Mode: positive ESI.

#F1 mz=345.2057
[(57.0703,0.65) (C4H9+); (81.0701,0.90) (C6H9+); (93.0699,0.54) (C7H9+); (101.0597,0.91) (C5H9O2+); (105.0698,0.58) (C8H9+); (107.0491,0.63) (C7H7O+); (109.0648,0.79) (C7H9O+); (117.0700,0.52) (C9H9+); (119.0856,0.53) (C9H11+); (121.0648,0.65) (C8H9O+); (129.0547,0.80) (C6H9O3+); (131.0856,0.56); (159.1165,0.57); (187.1118,0.67) (C13H15O+); (201.1275,0.72) (C14H17O+); (313.1800,0.67) (C20H25O3+); (327.1583,0.53); (345.2068,1.00) (C21H29O4+ precursor)]
Annotation: Ion formula C21H29O4+; adduct and structure open. (p = 1.00). RT 241 s.

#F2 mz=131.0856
[(67.0545,0.02) (C5H7+); (71.0494,0.02); (71.9297,0.02); (72.9374,0.02); (86.0965,0.02); (87.0040,0.03); (89.9401,0.01); (90.9475,0.02); (91.0543,0.34) (C7H7+); (103.0542,0.12) (C8H7+); (107.9503,0.02); (113.9634,0.02); (115.0541,0.02) (C9H7+); (116.0622,0.06) (C9H8+•); (122.0192,0.02); (125.9611,0.03); (129.0699,0.07); (131.0855,1.00)]
Annotation: Ion formula C10H11+; adduct and structure open. (p = 0.94). RT 230 s.

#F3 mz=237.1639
[(67.0545,0.09) (C5H7+); (81.0702,0.11) (C6H9+); (93.0702,0.07) (C7H9+); (95.0857,0.12) (C7H11+); (107.0859,0.07) (C8H11+); (109.0650,0.05); (109.1015,0.07) (C8H13+); (117.0701,0.05) (C9H9+); (121.1016,0.05); (131.0855,0.08); (155.0861,0.05) (C12H11+); (167.0850,0.12) (C13H11+); (169.1013,0.13) (C13H13+); (181.1011,0.35) (C14H13+); (195.1171,0.27) (C15H15+); (208.1246,0.14) (C16H16+•); (209.1325,0.31) (C16H17+); (237.1650,1.00) (C18H21+ precursor)]
Annotation: Ion formula C18H21+; adduct and structure open. (p = 1.00). RT 244 s.

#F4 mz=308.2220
[(57.0705,0.06) (C4H9+); (67.0546,0.02) (C5H7+); (79.0544,0.02) (C6H7+); (81.0701,0.02) (C6H9+); (93.0701,0.03) (C7H9+); (105.0698,0.02) (C8H9+); (107.0857,0.03) (C8H11+); (109.1012,0.03) (C8H13+); (119.0858,0.02) (C9H11+); (127.1119,0.03) (C8H15O+); (147.1170,0.02); (148.1118,0.05) (C10H14N+); (166.1230,0.03) (C10H16NO+); (262.2166,0.02) (C17H28NO+); (290.1829,0.03); (290.2116,0.28) (C18H28NO2+); (290.2470,0.02); (308.2225,1.00) (C18H30NO3+ precursor)]
Annotation: Ion formula C18H30NO3+; adduct and structure open. (p = 0.97). RT 241 s.
Ranked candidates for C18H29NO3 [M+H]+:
  O=C(O)CC1(CN2CC3(CCCCC3)CC2=O)CCCCC1 0.10
  none of these 0.90

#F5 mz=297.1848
[(81.0700,0.14) (C6H9+); (93.0700,0.13) (C7H9+); (129.0697,0.10) (C10H9+); (155.0855,0.11) (C12H11+); (157.1009,0.10) (C12H13+); (167.0853,0.10) (C13H11+); (169.1014,0.19) (C13H13+); (181.1013,0.14) (C14H13+); (183.1170,0.22) (C14H15+); (195.1167,0.15) (C15H15+); (197.1321,0.09) (C15H17+); (209.1319,0.13) (C16H17+); (213.1273,0.10) (C15H17O+); (235.1484,0.09) (C18H19+); (237.1632,0.18) (C18H21+); (261.1654,0.16); (279.1742,0.30) (C20H23O+); (297.1850,1.00) (C20H25O2+ precursor)]
Annotation: Ion formula C20H25O2+; adduct and structure open. (p = 1.00). RT 236 s.

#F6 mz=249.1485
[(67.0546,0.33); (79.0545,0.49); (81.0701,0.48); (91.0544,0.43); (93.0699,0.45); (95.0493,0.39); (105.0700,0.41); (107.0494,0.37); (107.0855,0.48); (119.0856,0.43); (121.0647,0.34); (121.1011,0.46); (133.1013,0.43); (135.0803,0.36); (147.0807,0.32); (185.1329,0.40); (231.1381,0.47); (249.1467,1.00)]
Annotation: Unassigned. RT 244 s.

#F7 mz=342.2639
[(57.0704,0.92) (C4H9+); (67.0546,0.21) (C5H7+); (81.0700,0.20) (C6H9+); (82.0653,0.42) (C5H8N+); (94.0652,0.29) (C6H8N+); (105.0699,0.20) (C8H9+); (109.0648,0.21) (C7H9O+); (109.1012,0.20) (C8H13+); (112.0758,0.25) (C6H10NO+); (119.0856,0.17) (C9H11+); (127.1117,0.50) (C8H15O+); (145.1013,0.65); (164.1070,0.17) (C10H14NO+); (193.1587,1.00) (C13H21O+); (233.1900,0.27) (C16H25O+); (288.2321,0.24) (C19H30NO+); (306.2427,0.29) (C19H32NO2+); (324.2536,0.19) (C19H34NO3+)]
Annotation: Ion formula C19H36NO4+; adduct and structure open. (p = 0.99). RT 250 s.

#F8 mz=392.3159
[(81.0701,0.25) (C6H9+); (95.0856,0.29) (C7H11+); (99.0441,0.16) (C5H7O2+); (107.0855,0.18) (C8H11+); (109.1012,0.24) (C8H13+); (121.1013,0.19); (133.1012,0.15); (135.1169,0.25); (147.1168,0.27); (149.1327,0.24) (C11H17+); (161.1326,0.18) (C12H17+); (163.1481,0.36) (C12H19+); (201.1638,0.14) (C15H21+); (215.1795,0.20) (C16H23+); (321.2579,0.14) (C24H33+); (339.2682,0.18) (C24H35O+); (357.2789,1.00) (C24H37O2+); (392.3161,0.79) (C24H42NO3+ precursor)]
Annotation: Ion formula C24H42NO3+; adduct and structure open. Likely class: Steroids and steroid derivatives. (p = 1.00). RT 250 s.

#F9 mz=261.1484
[(79.0546,0.29) (C6H7+); (81.0700,0.25) (C6H9+); (91.0542,0.32) (C7H7+); (93.0700,0.21) (C7H9+); (105.0700,0.39) (C8H9+); (117.0699,0.31) (C9H9+); (119.0856,0.33) (C9H11+); (129.0700,0.22) (C10H9+); (131.0854,0.39); (133.1013,0.24); (136.1121,0.32); (145.1016,0.40); (147.0800,0.25) (C10H11O+); (147.1166,0.24); (159.0804,0.27) (C11H11O+); (173.0961,0.22) (C12H13O+); (243.1380,0.32) (C16H19O2+); (261.1477,1.00) (C16H21O3+ precursor)]
Annotation: Ion formula C16H21O3+; adduct and structure open. (p = 1.00). RT 229 s.

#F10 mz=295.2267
[(67.0546,0.23) (C5H7+); (69.0703,0.22) (C5H9+); (79.0545,0.21) (C6H7+); (81.0702,0.43) (C6H9+); (93.0700,0.31) (C7H9+); (95.0856,0.27) (C7H11+); (105.0700,0.17) (C8H9+); (107.0855,0.32) (C8H11+); (117.0697,0.18) (C9H9+); (119.0855,0.28) (C9H11+); (121.1016,0.21); (133.1014,0.17); (145.1015,0.17); (147.0804,0.18) (C10H11O+); (157.1017,0.17) (C12H13+); (277.1596,0.37); (277.2163,1.00) (C18H29O2+); (295.2260,0.51) (C18H31O3+ precursor)]
Annotation: Ion formula C18H31O3+; adduct and structure open. (p = 0.99). RT 248 s.

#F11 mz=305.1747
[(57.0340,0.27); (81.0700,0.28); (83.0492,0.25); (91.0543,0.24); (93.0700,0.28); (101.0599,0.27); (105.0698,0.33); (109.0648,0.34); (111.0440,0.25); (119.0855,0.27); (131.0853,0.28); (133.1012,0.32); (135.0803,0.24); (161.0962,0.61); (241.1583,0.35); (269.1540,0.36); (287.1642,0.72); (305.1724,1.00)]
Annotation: No annotation. RT 245 s.

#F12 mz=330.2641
[(57.0704,0.83) (C4H9+); (60.0449,0.48) (C2H6NO+); (67.0546,0.22) (C5H7+); (79.0544,0.25) (C6H7+); (81.0701,0.22) (C6H9+); (82.0653,0.55) (C5H8N+); (91.0543,0.29) (C7H7+); (93.0700,0.27) (C7H9+); (94.0653,0.35) (C6H8N+); (105.0700,0.19) (C8H9+); (119.0854,0.19) (C9H11+); (122.0964,0.37) (C8H12N+); (127.1116,0.28) (C8H15O+); (134.0962,0.21) (C9H12N+); (264.2322,0.20) (C17H30NO+); (276.2322,0.45) (C18H30NO+); (294.2427,1.00) (C18H32NO2+); (312.2530,0.22) (C18H34NO3+)]
Annotation: Likely formula C18H35NO4 ([M+H]+, ion C18H36NO4+). (p = 0.94). RT 227 s.

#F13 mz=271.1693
[(81.0700,0.09) (C6H9+); (95.0493,0.11) (C6H7O+); (129.0699,0.14) (C10H9+); (143.0856,0.13) (C11H11+); (145.1012,0.10); (155.0854,0.13) (C12H11+); (157.1012,0.13) (C12H13+); (159.0804,0.09) (C11H11O+); (169.1011,0.22) (C13H13+); (171.1166,0.13) (C13H15+); (173.0961,0.14) (C12H13O+); (183.1170,0.12) (C14H15+); (187.1116,0.12) (C13H15O+); (211.1480,0.15) (C16H19+); (225.1635,0.11) (C17H21+); (235.1478,0.13) (C18H19+); (253.1589,0.28) (C18H21O+); (271.1693,1.00) (C18H23O2+ precursor)]
Annotation: Ion formula C18H23O2+; adduct and structure open. (p = 1.00). RT 246 s.

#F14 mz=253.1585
[(67.0547,0.10) (C5H7+); (79.0546,0.08) (C6H7+); (81.0702,0.09) (C6H9+); (93.0700,0.07) (C7H9+); (95.0496,0.07) (C6H7O+); (95.0855,0.09) (C7H11+); (155.0860,0.08) (C12H11+); (167.0854,0.08) (C13H11+); (169.1011,0.13) (C13H13+); (171.1172,0.08) (C13H15+); (183.1173,0.07) (C14H15+); (193.1025,0.12); (207.1173,0.09) (C16H15+); (209.1328,0.14) (C16H17+); (211.1123,0.11) (C15H15O+); (225.1639,0.12) (C17H21+); (235.1492,0.15) (C18H19+); (253.1593,1.00) (C18H21O+ precursor)]
Annotation: Ion formula C18H21O+; adduct and structure open. (p = 0.99). RT 235 s.

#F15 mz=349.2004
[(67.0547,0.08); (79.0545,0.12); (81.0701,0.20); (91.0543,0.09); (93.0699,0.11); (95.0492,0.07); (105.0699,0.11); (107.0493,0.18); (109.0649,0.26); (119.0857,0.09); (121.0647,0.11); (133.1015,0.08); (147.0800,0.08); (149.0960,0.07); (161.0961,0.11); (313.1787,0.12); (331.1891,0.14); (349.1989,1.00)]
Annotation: No confident match or formula. RT 236 s.

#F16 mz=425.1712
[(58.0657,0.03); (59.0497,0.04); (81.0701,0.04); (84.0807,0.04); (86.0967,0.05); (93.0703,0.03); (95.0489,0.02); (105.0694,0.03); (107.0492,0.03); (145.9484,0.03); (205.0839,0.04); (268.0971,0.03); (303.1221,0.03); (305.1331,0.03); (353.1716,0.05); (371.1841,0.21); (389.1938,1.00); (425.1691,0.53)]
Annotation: No confident match or formula. RT 251 s.

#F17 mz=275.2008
[(67.0545,0.09) (C5H7+); (79.0544,0.08) (C6H7+); (81.0700,0.12) (C6H9+); (91.0543,0.15) (C7H7+); (93.0699,0.12) (C7H9+); (95.0855,0.10) (C7H11+); (105.0700,0.26) (C8H9+); (107.0855,0.09) (C8H11+); (117.0700,0.07) (C9H9+); (119.0856,0.24) (C9H11+); (131.0853,0.14); (133.1011,0.23); (145.1013,0.16); (147.1166,0.23); (159.1169,0.08); (161.1324,0.08) (C12H17+); (257.1885,0.07); (275.2005,1.00) (C18H27O2+ precursor)]
Annotation: Ion formula C18H27O2+; adduct and structure open. Likely class: Fatty Acyls. (p = 1.00). RT 241 s.

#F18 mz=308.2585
[(60.0449,0.12) (C2H6NO+); (69.0702,0.07) (C5H9+); (81.0702,0.11) (C6H9+); (82.0653,0.26) (C5H8N+); (83.0857,0.08) (C6H11+); (91.0545,0.07) (C7H7+); (93.0699,0.13) (C7H9+); (94.0653,0.12) (C6H8N+); (95.0856,0.08) (C7H11+); (97.1014,0.09) (C7H13+); (107.0856,0.09) (C8H11+); (110.0600,0.08) (C6H8NO+); (112.0758,0.11) (C6H10NO+); (145.1012,0.07); (290.1829,0.07); (290.2117,0.21); (290.2481,0.11) (C19H32NO+); (308.2588,1.00) (C19H34NO2+ precursor)]
Annotation: Ion formula C19H34NO2+; adduct and structure open. (p = 0.99). RT 237 s.

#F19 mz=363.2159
[(57.0340,0.73) (C3H5O+); (79.0544,0.42) (C6H7+); (81.0701,0.86) (C6H9+); (91.0544,0.31) (C7H7+); (93.0699,0.36) (C7H9+); (95.0855,0.29) (C7H11+); (97.0649,0.31) (C6H9O+); (101.0599,0.37) (C5H9O2+); (107.0494,0.34) (C7H7O+); (107.0857,0.28) (C8H11+); (109.0649,1.00) (C7H9O+); (111.0439,0.29) (C6H7O2+); (121.0650,0.35) (C8H9O+); (131.0855,0.41); (137.0597,0.85) (C8H9O2+); (145.1018,0.32); (147.0803,0.32) (C10H11O+); (149.0962,0.34) (C10H13O+)]
Annotation: Likely formula C21H30O5 ([M+H]+, ion C21H31O5+). (p = 0.72). RT 243 s.

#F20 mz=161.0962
[(67.0546,0.03) (C5H7+); (79.0544,0.04) (C6H7+); (81.0336,0.03) (C5H5O+); (91.0543,0.29) (C7H7+); (93.0700,0.03) (C7H9+); (95.0493,0.03) (C6H7O+); (105.0699,0.29) (C8H9+); (115.0543,0.03) (C9H7+); (117.0699,0.16) (C9H9+); (119.0491,0.03) (C8H7O+); (119.0856,0.19) (C9H11+); (128.0620,0.10) (C10H8+•); (131.0854,0.03); (133.0648,0.11) (C9H9O+); (133.1013,0.18); (143.0856,0.27) (C11H11+); (146.0722,0.03) (C10H10O+•); (161.0962,1.00) (C11H13O+ precursor)]
Annotation: Ion formula C11H13O+; adduct and structure open. (p = 1.00). RT 225 s.

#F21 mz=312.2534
[(57.0704,0.30) (C4H9+); (60.0448,0.53) (C2H6NO+); (67.0546,0.12) (C5H7+); (79.0544,0.11) (C6H7+); (81.0700,0.13) (C6H9+); (82.0653,0.39) (C5H8N+); (91.0543,0.16) (C7H7+); (93.0700,0.13) (C7H9+); (94.0651,0.17) (C6H8N+); (119.0853,0.13) (C9H11+); (121.1012,0.13); (122.0963,0.18) (C8H12N+); (127.1117,0.15) (C8H15O+); (134.0963,0.10) (C9H12N+); (264.2319,0.12) (C17H30NO+); (276.2320,0.32) (C18H30NO+); (294.2427,0.70) (C18H32NO2+); (312.2532,1.00) (C18H34NO3+ precursor)]
Annotation: Ion formula C18H34NO3+; adduct and structure open. (p = 0.99). RT 227 s.

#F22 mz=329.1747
[(57.0340,0.45) (C3H5O+); (79.0546,0.29) (C6H7+); (81.0701,0.43) (C6H9+); (91.0541,0.32) (C7H7+); (105.0700,0.33) (C8H9+); (109.0649,0.66) (C7H9O+); (117.0696,0.30) (C9H9+); (121.0649,0.42) (C8H9O+); (123.0803,0.45) (C8H11O+); (129.0701,0.31) (C10H9+); (143.0860,0.36) (C11H11+); (147.0803,0.35) (C10H11O+); (149.0597,0.35) (C9H9O2+); (159.0808,0.38) (C11H11O+); (161.0960,0.39) (C11H13O+); (293.1543,0.29) (C20H21O2+); (311.1648,0.65) (C20H23O3+); (329.1744,1.00) (C20H25O4+ precursor)]
Annotation: Ion formula C20H25O4+; adduct and structure open. (p = 1.00). RT 240 s.

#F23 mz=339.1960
[(79.0544,0.14) (C6H7+); (81.0699,0.14) (C6H9+); (91.0542,0.17) (C7H7+); (93.0700,0.20) (C7H9+); (109.0647,0.19) (C7H9O+); (129.0696,0.15) (C10H9+); (131.0856,0.17); (143.0855,0.21) (C11H11+); (145.1011,0.14); (155.0857,0.16) (C12H11+); (157.1011,0.14) (C12H13+); (169.1020,0.20) (C13H13+); (181.1010,0.17) (C14H13+); (183.1175,0.18) (C14H15+); (185.0962,0.13) (C13H13O+); (279.1743,0.18) (C20H23O+); (321.1856,0.43) (C22H25O2+); (339.1963,1.00) (C22H27O3+ precursor)]
Annotation: Ion formula C22H27O3+; adduct and structure open. (p = 1.00). RT 238 s.

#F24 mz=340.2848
[(69.0702,0.21) (C5H9+); (80.0497,0.19) (C5H6N+); (81.0701,0.23) (C6H9+); (82.0653,0.58) (C5H8N+); (83.0857,0.14) (C6H11+); (91.0542,0.15) (C7H7+); (93.0699,0.25) (C7H9+); (94.0653,0.22) (C6H8N+); (95.0855,0.21) (C7H11+); (105.0699,0.20) (C8H9+); (107.0854,0.19) (C8H11+); (110.0601,0.26) (C6H8NO+); (112.0756,0.16) (C6H10NO+); (131.0855,0.14); (134.0963,0.17) (C9H12N+); (195.1745,0.20) (C13H23O+); (304.2641,0.18) (C20H34NO+); (322.2741,1.00) (C20H36NO2+)]
Annotation: Ion formula C20H38NO3+; adduct and structure open. (p = 0.99). RT 243 s.

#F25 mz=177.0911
[(79.0544,0.13) (C6H7+); (81.0338,0.07) (C5H5O+); (91.0543,0.20) (C7H7+); (93.0700,0.22) (C7H9+); (95.0492,0.06) (C6H7O+); (105.0698,0.10) (C8H9+); (107.0491,0.07) (C7H7O+); (107.0856,0.12) (C8H11+); (117.0699,1.00) (C9H9+); (121.0648,0.12) (C8H9O+); (121.1011,0.11); (131.0855,0.68); (133.0649,0.23) (C9H9O+); (135.0804,0.22) (C9H11O+); (149.0962,0.36) (C10H13O+); (159.0807,0.34) (C11H11O+); (159.1171,0.09); (177.0910,0.83) (C11H13O2+ precursor)]
Annotation: Ion formula C11H13O2+; adduct and structure open. (p = 1.00). RT 229 s.

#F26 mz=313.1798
[(81.0702,0.20) (C6H9+); (91.0542,0.15) (C7H7+); (95.0858,0.14) (C7H11+); (107.0854,0.15) (C8H11+); (129.0697,0.16) (C10H9+); (131.0857,0.16); (143.0854,0.17) (C11H11+); (145.1010,0.15); (147.0805,0.14) (C10H11O+); (152.1434,0.17); (157.1011,0.16) (C12H13+); (169.1014,0.16) (C13H13+); (183.1167,0.21) (C14H15+); (211.1124,0.15) (C15H15O+); (212.1757,0.23); (267.1746,0.14) (C19H23O+); (295.1695,0.40) (C20H23O2+); (313.1801,1.00) (C20H25O3+ precursor)]
Annotation: Ion formula C20H25O3+; adduct and structure open. (p = 1.00). RT 233 s.

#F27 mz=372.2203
[(67.0546,0.44) (C5H7+); (69.0704,0.31) (C5H9+); (71.0859,0.77) (C5H11+); (81.0701,0.57) (C6H9+); (86.0601,0.62) (C4H8NO+); (93.0699,0.57) (C7H9+); (95.0859,0.30) (C7H11+); (97.1012,0.55) (C7H13+); (99.0804,0.63) (C6H11O+); (107.0857,0.38) (C8H11+); (109.1010,0.30) (C8H13+); (125.0962,0.51) (C8H13O+); (161.1325,0.42) (C12H17+); (163.1117,0.38) (C11H15O+); (189.1124,0.41) (C9H17O4+); (277.2164,0.91) (C18H29O2+); (293.1933,1.00) (C18H29OS+); (311.2037,0.61) (C18H31O2S+)]
Annotation: C19H34NO4S+ fits the precursor and fragments; [M+H]+ of C19H33NO4S. Structure not assigned. RT 247 s.

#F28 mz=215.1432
[(91.0540,0.08) (C7H7+); (117.0698,0.14) (C9H9+); (129.0701,0.10) (C10H9+); (131.0854,0.20); (141.0699,0.13) (C11H9+); (143.0856,0.07) (C11H11+); (145.1011,0.17); (155.0854,0.24) (C12H11+); (159.1170,0.08); (169.1015,0.21) (C13H13+); (171.1169,0.20) (C13H15+); (173.0961,0.11) (C12H13O+); (173.1322,0.08) (C13H17+); (187.1122,0.08) (C13H15O+); (187.1475,0.11) (C14H19+); (197.0961,0.08); (197.1325,0.24) (C15H17+); (215.1431,1.00) (C15H19O+ precursor)]
Annotation: The ion is best explained as C15H19O+. RT 245 s.

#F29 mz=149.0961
[(55.0184,0.07) (C3H3O+); (67.0546,0.04) (C5H7+); (79.0544,0.17) (C6H7+); (81.0701,0.06) (C6H9+); (83.0495,0.02) (C5H7O+); (91.0543,0.13) (C7H7+); (93.0699,0.29) (C7H9+); (95.0491,0.03) (C6H7O+); (103.0542,0.02) (C8H7+); (105.0699,0.07) (C8H9+); (107.0492,0.24) (C7H7O+); (107.0856,0.14) (C8H11+); (121.0284,0.04); (121.0648,0.06) (C8H9O+); (121.1012,0.11); (131.0496,0.03); (131.0856,0.22); (149.0962,1.00) (C10H13O+ precursor)]
Annotation: Ion formula C10H13O+; adduct and structure open. (p = 1.00). RT 241 s.

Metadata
Source given for the study: environmental samples
Instrument: Q Exactive
This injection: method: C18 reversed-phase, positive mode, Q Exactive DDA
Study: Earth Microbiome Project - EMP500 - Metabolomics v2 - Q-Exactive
